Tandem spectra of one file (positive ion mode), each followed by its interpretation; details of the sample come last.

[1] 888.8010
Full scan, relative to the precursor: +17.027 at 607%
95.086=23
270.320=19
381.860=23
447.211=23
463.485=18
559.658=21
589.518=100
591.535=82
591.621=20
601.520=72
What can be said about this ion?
[M+NH4]+ of TG 53:3, C56H102O6 (rule-based lipid annotation). Only the total of carbons and double bonds is known. Elutes at 12.5 min. Collision energy 35.
Annotated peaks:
- 601.520 C39H69O4+
- 591.535 C38H71O4+
- 589.518 C38H69O4+
- 95.086 C7H11+

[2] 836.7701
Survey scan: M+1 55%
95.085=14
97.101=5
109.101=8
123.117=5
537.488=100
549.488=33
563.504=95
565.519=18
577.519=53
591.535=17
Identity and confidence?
Lipid: TG 49:1 (C52H98O6, [M+NH4]+). Elutes at 12.6 min. Collision energy 35.
Annotated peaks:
- 591.535 C38H71O4+
- 577.519 C37H69O4+
- 565.519 C36H69O4+
- 563.504 C36H67O4+
- 549.488 C35H65O4+
- 537.488 C34H65O4+
- 123.117 C9H15+
- 109.101 C8H13+
- 97.101 C7H13+
- 95.085 C7H11+

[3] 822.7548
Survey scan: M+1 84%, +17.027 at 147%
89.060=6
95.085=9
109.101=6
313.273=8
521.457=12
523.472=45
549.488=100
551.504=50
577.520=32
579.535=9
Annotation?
triacylglycerol; TG 48:1; C51H96O6; [M+NH4]+. Elutes at 12.6 min. Collision energy 35.
Annotated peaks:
- 579.535 C37H71O4+
- 577.520 C37H69O4+
- 551.504 C35H67O4+
- 549.488 C35H65O4+
- 523.472 C33H63O4+
- 521.457 C33H61O4+
- 313.273 C19H37O3+
- 109.101 C8H13+
- 95.085 C7H11+

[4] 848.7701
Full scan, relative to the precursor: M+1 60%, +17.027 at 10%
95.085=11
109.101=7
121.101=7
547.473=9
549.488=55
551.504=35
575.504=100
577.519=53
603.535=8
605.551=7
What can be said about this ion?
Level 3: TG 50:2 | C53H98O6 | [M+NH4]+. Elutes at 12.6 min. Collision energy 35.
Annotated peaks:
- 605.551 C39H73O4+
- 603.535 C39H71O4+
- 577.519 C37H69O4+
- 575.504 C37H67O4+
- 551.504 C35H67O4+
- 549.488 C35H65O4+
- 547.473 C35H63O4+
- 121.101 C9H13+
- 109.101 C8H13+
- 95.085 C7H11+

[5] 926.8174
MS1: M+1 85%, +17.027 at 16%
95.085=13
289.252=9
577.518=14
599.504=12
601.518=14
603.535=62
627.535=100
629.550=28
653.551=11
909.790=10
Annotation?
Lipid: TG 56:5 (C59H104O6, [M+NH4]+). Elutes at 12.6 min. Collision energy 35.
Annotated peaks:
- 909.790 C59H105O6+ loss of NH3
- 653.551 C43H73O4+
- 629.550 C41H73O4+
- 627.535 C41H71O4+
- 603.535 C39H71O4+
- 601.518 C39H69O4+
- 599.504 C39H67O4+
- 577.518 C37H69O4+
- 289.252 C20H33O+
- 95.085 C7H11+

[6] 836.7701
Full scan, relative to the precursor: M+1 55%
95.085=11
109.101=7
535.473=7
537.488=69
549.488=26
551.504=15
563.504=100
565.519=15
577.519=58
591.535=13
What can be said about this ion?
Level 3: TG 49:1 | C52H98O6 | [M+NH4]+. Elutes at 12.6 min. Collision energy 35.
Annotated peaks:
- 591.535 C38H71O4+
- 577.519 C37H69O4+
- 565.519 C36H69O4+
- 563.504 C36H67O4+
- 551.504 C35H67O4+
- 549.488 C35H65O4+
- 537.488 C34H65O4+
- 535.473 C34H63O4+
- 109.101 C8H13+
- 95.085 C7H11+

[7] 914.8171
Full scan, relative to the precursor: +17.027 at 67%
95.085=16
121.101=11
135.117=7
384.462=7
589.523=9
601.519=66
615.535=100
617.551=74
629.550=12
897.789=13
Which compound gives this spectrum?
[M+NH4]+ of TG 55:4, C58H104O6 (rule-based lipid annotation). Elutes at 12.7 min. Collision energy 35.
Annotated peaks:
- 897.789 C58H105O6+ loss of NH3
- 629.550 C41H73O4+
- 617.551 C40H73O4+
- 615.535 C40H71O4+
- 601.519 C39H69O4+
- 135.117 C10H15+
- 121.101 C9H13+
- 95.085 C7H11+

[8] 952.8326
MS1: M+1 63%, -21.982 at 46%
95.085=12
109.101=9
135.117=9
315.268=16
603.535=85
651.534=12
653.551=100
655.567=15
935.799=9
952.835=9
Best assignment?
[M+NH4]+ of TG 58:6, C61H106O6 (rule-based lipid annotation). Elutes at 12.7 min. Collision energy 35.
Annotated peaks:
- 952.835 precursor
- 655.567 C43H75O4+
- 653.551 C43H73O4+
- 651.534 C43H71O4+
- 603.535 C39H71O4+
- 315.268 C22H35O+
- 135.117 C10H15+
- 109.101 C8H13+
- 95.085 C7H11+

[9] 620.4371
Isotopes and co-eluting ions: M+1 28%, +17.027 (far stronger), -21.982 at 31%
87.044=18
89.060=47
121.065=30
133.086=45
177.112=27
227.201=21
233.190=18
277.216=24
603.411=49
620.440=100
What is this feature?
C32H62NO10+; most likely C32H58O10 as [M+NH4]+. No structure assigned. Elutes at 12.7 min. Collision energy 35.
Structure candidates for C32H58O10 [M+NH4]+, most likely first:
- Igepal CA, CC(C)(C)CC(C)(C)c1ccc(OCCOCCOCCOCCOCCOCCOCCOCCOCCO)cc1, p=29%
- CCCCCCCCc1ccc(OCCOCCOCCOCCOCCOCCOCCOCCOCCO)cc1, p=17%
- CCCCCCCCc1ccccc1OCCOCCOCCOCCOCCOCCOCCOCCOCCO, p=3%
- other, p=51%
Annotated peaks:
- 620.440 precursor
- 603.411 C32H59O10+ loss of NH3
- 277.216 C18H29O2+
- 233.190 C16H25O+
- 227.201 C14H27O2+
- 177.112 C8H17O4+
- 121.065 C8H9O+
- 89.060 C4H9O2+
- 87.044 C4H7O2+

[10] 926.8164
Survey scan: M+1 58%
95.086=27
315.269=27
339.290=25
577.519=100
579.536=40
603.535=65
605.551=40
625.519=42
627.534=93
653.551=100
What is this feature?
[M+NH4]+ of TG 56:5, C59H104O6 (rule-based lipid annotation). Elutes at 12.7 min. Collision energy 35.
Annotated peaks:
- 653.551 C43H73O4+
- 627.534 C41H71O4+
- 625.519 C41H69O4+
- 605.551 C39H73O4+
- 603.535 C39H71O4+
- 579.536 C37H71O4+
- 577.519 C37H69O4+
- 339.290 C21H39O3+
- 315.269 C22H35O+
- 95.086 C7H11+

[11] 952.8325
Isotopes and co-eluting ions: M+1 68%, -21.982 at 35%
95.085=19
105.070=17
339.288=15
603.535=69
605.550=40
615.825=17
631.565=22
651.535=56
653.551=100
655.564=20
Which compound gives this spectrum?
Level 3: TG 58:6 | C61H106O6 | [M+NH4]+. Elutes at 12.7 min. Collision energy 35.
Annotated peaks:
- 655.564 C43H75O4+
- 653.551 C43H73O4+
- 651.535 C43H71O4+
- 631.565 C41H75O4+
- 605.550 C39H73O4+
- 603.535 C39H71O4+
- 339.288 C21H39O3+
- 105.070 C8H9+
- 95.085 C7H11+

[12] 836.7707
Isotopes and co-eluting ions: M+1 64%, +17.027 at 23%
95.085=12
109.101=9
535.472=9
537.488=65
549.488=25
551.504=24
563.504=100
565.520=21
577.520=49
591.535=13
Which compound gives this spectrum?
triacylglycerol; TG 49:1; C52H98O6; [M+NH4]+. Elutes at 12.7 min. Collision energy 35.
Annotated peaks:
- 591.535 C38H71O4+
- 577.520 C37H69O4+
- 565.520 C36H69O4+
- 563.504 C36H67O4+
- 551.504 C35H67O4+
- 549.488 C35H65O4+
- 537.488 C34H65O4+
- 535.472 C34H63O4+
- 109.101 C8H13+
- 95.085 C7H11+

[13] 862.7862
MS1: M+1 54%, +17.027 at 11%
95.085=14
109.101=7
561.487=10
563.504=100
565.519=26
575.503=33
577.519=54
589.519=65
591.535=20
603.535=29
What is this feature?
[M+NH4]+ of TG 51:2, C54H100O6 (rule-based lipid annotation). Elutes at 12.8 min. Collision energy 35.
Annotated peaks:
- 603.535 C39H71O4+
- 591.535 C38H71O4+
- 589.519 C38H69O4+
- 577.519 C37H69O4+
- 575.503 C37H67O4+
- 565.519 C36H69O4+
- 563.504 C36H67O4+
- 561.487 C36H65O4+
- 109.101 C8H13+
- 95.085 C7H11+

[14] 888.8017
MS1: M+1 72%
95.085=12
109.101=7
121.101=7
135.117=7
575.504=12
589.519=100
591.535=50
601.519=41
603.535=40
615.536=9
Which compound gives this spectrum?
Level 3: TG 53:3 | C56H102O6 | [M+NH4]+. Elutes at 12.8 min. Collision energy 35.
Annotated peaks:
- 615.536 C40H71O4+
- 603.535 C39H71O4+
- 601.519 C39H69O4+
- 591.535 C38H71O4+
- 589.519 C38H69O4+
- 575.504 C37H67O4+
- 135.117 C10H15+
- 121.101 C9H13+
- 109.101 C8H13+
- 95.085 C7H11+

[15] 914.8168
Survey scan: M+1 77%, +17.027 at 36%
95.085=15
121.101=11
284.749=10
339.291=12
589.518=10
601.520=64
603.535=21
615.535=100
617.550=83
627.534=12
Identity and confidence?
Level 3: TG 55:4 | C58H104O6 | [M+NH4]+. Sum composition; the individual chains are not resolved. Elutes at 12.8 min. Collision energy 35.
Annotated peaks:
- 627.534 C41H71O4+
- 617.550 C40H73O4+
- 615.535 C40H71O4+
- 603.535 C39H71O4+
- 601.520 C39H69O4+
- 589.518 C38H69O4+
- 121.101 C9H13+
- 95.085 C7H11+

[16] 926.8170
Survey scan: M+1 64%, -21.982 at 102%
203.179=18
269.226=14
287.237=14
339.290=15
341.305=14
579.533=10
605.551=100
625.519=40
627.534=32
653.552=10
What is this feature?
C59H108NO6+; most likely C59H104O6 as [M+NH4]+. No structure assigned. Likely class: Glycerolipids. Elutes at 12.8 min. Collision energy 35.
Annotated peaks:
- 653.552 C43H73O4+
- 627.534 C41H71O4+
- 625.519 C41H69O4+
- 605.551 C39H73O4+
- 579.533 C37H71O4+
- 341.305 C21H41O3+
- 339.290 C21H39O3+
- 287.237 C20H31O+
- 269.226 C20H29+
- 203.179 C15H23+

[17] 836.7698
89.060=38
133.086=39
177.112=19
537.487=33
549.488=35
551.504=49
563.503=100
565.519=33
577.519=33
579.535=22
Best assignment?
C52H102NO6+; most likely C52H98O6 as [M+NH4]+. No structure assigned. Likely class: Glycerolipids. Elutes at 12.8 min. Collision energy 35.
Annotated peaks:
- 579.535 C37H71O4+
- 577.519 C37H69O4+
- 565.519 C36H69O4+
- 563.503 C36H67O4+
- 551.504 C35H67O4+
- 549.488 C35H65O4+
- 537.487 C34H65O4+

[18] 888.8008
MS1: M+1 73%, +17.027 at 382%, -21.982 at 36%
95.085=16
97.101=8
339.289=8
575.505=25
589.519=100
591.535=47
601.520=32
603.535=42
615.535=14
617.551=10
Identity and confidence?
[M+NH4]+ of TG 53:3, C56H102O6 (rule-based lipid annotation). Sum composition; the individual chains are not resolved. Elutes at 12.8 min. Collision energy 35.
Annotated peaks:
- 617.551 C40H73O4+
- 615.535 C40H71O4+
- 603.535 C39H71O4+
- 601.520 C39H69O4+
- 591.535 C38H71O4+
- 589.519 C38H69O4+
- 575.505 C37H67O4+
- 339.289 C21H39O3+
- 97.101 C7H13+
- 95.085 C7H11+

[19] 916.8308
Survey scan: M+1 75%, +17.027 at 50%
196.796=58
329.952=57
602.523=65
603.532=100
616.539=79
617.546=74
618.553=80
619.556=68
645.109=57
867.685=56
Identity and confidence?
triacylglycerol; TG 55:3; C58H106O6; [M+NH4]+. Sum composition; the individual chains are not resolved. Elutes at 12.8 min. Collision energy 35.
Annotated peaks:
- 603.532 C39H71O4+

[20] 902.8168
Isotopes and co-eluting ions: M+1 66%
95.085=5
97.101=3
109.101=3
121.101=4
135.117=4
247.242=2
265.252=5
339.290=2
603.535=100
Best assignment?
Lipid: TG 54:3 (C57H104O6, [M+NH4]+). Elutes at 12.8 min. Collision energy 35.
Annotated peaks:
- 603.535 C39H71O4+
- 265.252 C18H33O+
- 135.117 C10H15+
- 95.085 C7H11+

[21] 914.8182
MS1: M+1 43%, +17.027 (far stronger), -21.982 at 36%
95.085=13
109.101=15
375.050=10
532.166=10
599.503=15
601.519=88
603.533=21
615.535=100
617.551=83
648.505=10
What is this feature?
[M+NH4]+ of TG 55:4, C58H104O6 (rule-based lipid annotation). Elutes at 12.8 min. Collision energy 35.
Annotated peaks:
- 617.551 C40H73O4+
- 615.535 C40H71O4+
- 603.533 C39H71O4+
- 601.519 C39H69O4+
- 599.503 C39H67O4+
- 109.101 C8H13+
- 95.085 C7H11+

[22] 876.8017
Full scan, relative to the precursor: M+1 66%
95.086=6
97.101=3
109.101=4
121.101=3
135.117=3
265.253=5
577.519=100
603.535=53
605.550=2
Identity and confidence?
triacylglycerol; TG 52:2; C55H102O6; [M+NH4]+. Elutes at 12.8 min. Collision energy 35.
Annotated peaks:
- 603.535 C39H71O4+
- 577.519 C37H69O4+
- 265.253 C18H33O+
- 95.086 C7H11+

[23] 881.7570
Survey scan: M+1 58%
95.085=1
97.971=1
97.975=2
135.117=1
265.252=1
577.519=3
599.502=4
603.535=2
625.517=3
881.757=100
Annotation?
C55H102NaO6+; most likely C55H102O6 as [M+Na]+. No structure assigned. Likely class: Glycerolipids. Elutes at 12.8 min. Collision energy 35.
Annotated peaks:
- 881.757 precursor
- 625.517 C39H70NaO4+
- 603.535 C39H71O4+
- 577.519 C37H69O4+
- 265.252 C18H33O+
- 135.117 C10H15+
- 95.085 C7H11+

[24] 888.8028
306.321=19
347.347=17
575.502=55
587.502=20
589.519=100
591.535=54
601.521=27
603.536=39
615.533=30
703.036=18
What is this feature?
triacylglycerol; TG 53:3; C56H102O6; [M+NH4]+. Elutes at 12.9 min. Collision energy 35.
Annotated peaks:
- 615.533 C40H71O4+
- 603.536 C39H71O4+
- 601.521 C39H69O4+
- 591.535 C38H71O4+
- 589.519 C38H69O4+
- 587.502 C38H67O4+
- 575.502 C37H67O4+

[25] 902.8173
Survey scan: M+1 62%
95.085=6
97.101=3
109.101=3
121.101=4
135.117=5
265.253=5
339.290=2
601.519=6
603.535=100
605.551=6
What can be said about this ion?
Level 3: TG 54:3 | C57H104O6 | [M+NH4]+. Only the total of carbons and double bonds is known. Elutes at 12.9 min. Collision energy 35.
Annotated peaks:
- 605.551 C39H73O4+
- 603.535 C39H71O4+
- 601.519 C39H69O4+
- 265.253 C18H33O+
- 135.117 C10H15+
- 95.085 C7H11+

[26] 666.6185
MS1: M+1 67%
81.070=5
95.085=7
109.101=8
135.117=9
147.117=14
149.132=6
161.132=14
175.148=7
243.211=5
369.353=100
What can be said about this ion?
cholesteryl ester; CE 18:2; C45H76O2; [M+NH4]+. The chain is known only by its carbons and double bonds. Elutes at 12.9 min. Collision energy 35.
Annotated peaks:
- 369.353 C27H45+
- 243.211 C18H27+
- 175.148 C13H19+
- 161.132 C12H17+
- 149.132 C11H17+
- 147.117 C11H15+
- 135.117 C10H15+
- 109.101 C8H13+
- 95.085 C7H11+
- 81.070 C6H9+

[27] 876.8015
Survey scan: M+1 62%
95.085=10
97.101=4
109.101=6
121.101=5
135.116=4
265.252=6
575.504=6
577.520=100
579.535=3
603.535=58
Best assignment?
triacylglycerol; TG 52:2; C55H102O6; [M+NH4]+. Elutes at 12.9 min. Collision energy 35.
Annotated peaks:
- 603.535 C39H71O4+
- 577.520 C37H69O4+
- 575.504 C37H67O4+
- 265.252 C18H33O+
- 135.116 C10H15+
- 121.101 C9H13+
- 109.101 C8H13+
- 95.085 C7H11+

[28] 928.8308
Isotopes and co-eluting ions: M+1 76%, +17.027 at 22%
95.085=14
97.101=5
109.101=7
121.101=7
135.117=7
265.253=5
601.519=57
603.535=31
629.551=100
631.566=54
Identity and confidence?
triacylglycerol; TG 56:4; C59H106O6; [M+NH4]+. Elutes at 13.0 min. Collision energy 35.
Annotated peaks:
- 631.566 C41H75O4+
- 629.551 C41H73O4+
- 603.535 C39H71O4+
- 601.519 C39H69O4+
- 265.253 C18H33O+
- 135.117 C10H15+
- 121.101 C9H13+
- 109.101 C8H13+
- 97.101 C7H13+
- 95.085 C7H11+

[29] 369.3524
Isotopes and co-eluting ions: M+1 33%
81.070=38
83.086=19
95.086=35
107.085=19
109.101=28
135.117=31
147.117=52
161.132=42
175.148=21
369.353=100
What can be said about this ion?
Composition C27H45+; not identified further. Likely class: Steroids and steroid derivatives. May be an in-source fragment. Elutes at 13.0 min. Collision energy 35.
Annotated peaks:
- 369.353 precursor
- 175.148 C13H19+
- 161.132 C12H17+
- 147.117 C11H15+
- 135.117 C10H15+
- 109.101 C8H13+
- 107.085 C8H11+
- 95.086 C7H11+
- 83.086 C6H11+
- 81.070 C6H9+

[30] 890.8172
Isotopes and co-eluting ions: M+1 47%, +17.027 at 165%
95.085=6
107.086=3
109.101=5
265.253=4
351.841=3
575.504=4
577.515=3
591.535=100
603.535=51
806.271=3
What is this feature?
Lipid: TG 53:2 (C56H104O6, [M+NH4]+). Sum composition; the individual chains are not resolved. Elutes at 13.0 min. Collision energy 35.
Annotated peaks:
- 603.535 C39H71O4+
- 591.535 C38H71O4+
- 109.101 C8H13+
- 95.085 C7H11+

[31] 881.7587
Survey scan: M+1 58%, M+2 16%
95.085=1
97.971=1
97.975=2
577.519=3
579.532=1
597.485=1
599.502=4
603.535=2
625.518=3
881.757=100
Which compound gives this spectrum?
C55H102NaO6+; most likely C55H102O6 as [M+Na]+. No structure assigned. Likely class: Glycerolipids. Elutes at 13.0 min. Collision energy 35.
Annotated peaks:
- 881.757 precursor
- 625.518 C39H70NaO4+
- 603.535 C39H71O4+
- 597.485 C37H66NaO4+
- 579.532 C35H72NaO4+
- 577.519 C37H69O4+
- 95.085 C7H11+

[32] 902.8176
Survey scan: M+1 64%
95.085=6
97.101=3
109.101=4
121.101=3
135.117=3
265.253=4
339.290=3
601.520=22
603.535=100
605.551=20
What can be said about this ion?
Lipid: TG 54:3 (C57H104O6, [M+NH4]+). Elutes at 13.0 min. Collision energy 35.
Annotated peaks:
- 605.551 C39H73O4+
- 603.535 C39H71O4+
- 601.520 C39H69O4+
- 265.253 C18H33O+
- 95.085 C7H11+

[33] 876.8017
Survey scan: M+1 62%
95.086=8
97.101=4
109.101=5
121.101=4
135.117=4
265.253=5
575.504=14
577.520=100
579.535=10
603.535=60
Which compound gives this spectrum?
triacylglycerol; TG 52:2; C55H102O6; [M+NH4]+. Sum composition; the individual chains are not resolved. Elutes at 13.0 min. Collision energy 35.
Annotated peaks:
- 603.535 C39H71O4+
- 579.535 C37H71O4+
- 577.520 C37H69O4+
- 575.504 C37H67O4+
- 265.253 C18H33O+
- 109.101 C8H13+
- 95.086 C7H11+

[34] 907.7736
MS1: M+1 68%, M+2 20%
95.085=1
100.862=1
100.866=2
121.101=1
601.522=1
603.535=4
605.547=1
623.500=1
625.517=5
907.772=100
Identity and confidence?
Ion formula probably C57H104NaO6+. Elutes at 13.0 min. Collision energy 35.
Annotated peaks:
- 907.772 precursor
- 623.500 C39H68NaO4+
- 605.547 C37H74NaO4+
- 603.535 C39H71O4+
- 121.101 C9H13+
- 95.085 C7H11+

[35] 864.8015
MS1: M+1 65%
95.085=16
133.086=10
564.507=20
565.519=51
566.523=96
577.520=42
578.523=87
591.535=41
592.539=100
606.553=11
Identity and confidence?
triacylglycerol; TG 51:1; C54H102O6; [M+NH4]+. Elutes at 13.0 min. Collision energy 35.
Annotated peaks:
- 591.535 C38H71O4+
- 577.520 C37H69O4+
- 565.519 C36H69O4+
- 95.085 C7H11+

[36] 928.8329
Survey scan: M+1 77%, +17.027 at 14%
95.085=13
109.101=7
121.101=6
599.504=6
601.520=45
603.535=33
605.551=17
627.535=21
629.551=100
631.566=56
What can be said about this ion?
triacylglycerol; TG 56:4; C59H106O6; [M+NH4]+. Elutes at 13.0 min. Collision energy 35.
Annotated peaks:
- 631.566 C41H75O4+
- 629.551 C41H73O4+
- 627.535 C41H71O4+
- 605.551 C39H73O4+
- 603.535 C39H71O4+
- 601.520 C39H69O4+
- 599.504 C39H67O4+
- 121.101 C9H13+
- 109.101 C8H13+
- 95.085 C7H11+

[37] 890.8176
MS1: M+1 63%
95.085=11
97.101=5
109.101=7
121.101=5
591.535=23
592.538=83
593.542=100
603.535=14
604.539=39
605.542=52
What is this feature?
Level 3: TG 53:2 | C56H104O6 | [M+NH4]+. Elutes at 13.0 min. Collision energy 35.
Annotated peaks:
- 603.535 C39H71O4+
- 591.535 C38H71O4+
- 121.101 C9H13+
- 109.101 C8H13+
- 97.101 C7H13+
- 95.085 C7H11+

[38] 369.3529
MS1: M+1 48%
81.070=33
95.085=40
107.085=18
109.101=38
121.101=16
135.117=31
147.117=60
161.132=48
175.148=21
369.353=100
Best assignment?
Composition C27H45+; not identified further. Likely class: Steroids and steroid derivatives. May be an in-source fragment. Elutes at 13.0 min. Collision energy 35.
Annotated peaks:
- 369.353 precursor
- 175.148 C13H19+
- 161.132 C12H17+
- 147.117 C11H15+
- 135.117 C10H15+
- 121.101 C9H13+
- 109.101 C8H13+
- 107.085 C8H11+
- 95.085 C7H11+
- 81.070 C6H9+

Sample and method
Sample origin: Homo sapiens
Instrument: Obitrap ID-X Tribrid
Decomposition stage: Skeletonised
Clinical group: deceased body donor
Method: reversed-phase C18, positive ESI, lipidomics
Time: 834 days post-mortem
Material: tibial bone
Data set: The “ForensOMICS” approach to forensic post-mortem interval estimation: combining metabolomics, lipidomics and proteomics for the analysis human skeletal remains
